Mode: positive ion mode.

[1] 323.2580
- > 40 %: 323.257 [C20H35O3+ (precursor)]
- 10–40 %: 67.055 [C5H7+] 81.070 [C6H9+] 95.086 [C7H11+] 121.102 [C9H13+] 305.248 [C20H33O2+ loss of H2O]
- ≤ 10 %: 57.071 [C4H9+] 69.070 [C5H9+] 83.086 [C6H11+] 91.888 93.070 [C7H9+] 97.102 [C7H13+] 105.070 [C8H9+] 107.086 [C8H11+] 109.102 [C8H13+] 131.087 133.102 [C10H13+] 135.081 [C9H11O+] 135.117 [C10H15+] 139.077 [C8H11O2+] 145.087 [C7H13O3+] 147.117 [C11H15+] 151.149 [C11H19+] 163.150 177.165 [C13H21+] 246.233 264.243 269.228 [C20H29+ loss of 3 H2O]
Annotation: Composition C20H35O3+; not identified further. Retention 11.3 min.

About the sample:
MS platform: Q Exactive
Study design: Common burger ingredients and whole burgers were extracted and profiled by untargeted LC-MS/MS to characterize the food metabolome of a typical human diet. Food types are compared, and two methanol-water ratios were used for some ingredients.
Extract: methanol-water 1:1
Method: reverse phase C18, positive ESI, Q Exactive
Material: Cheese
Title: Burger ingredients common human diet
Accession: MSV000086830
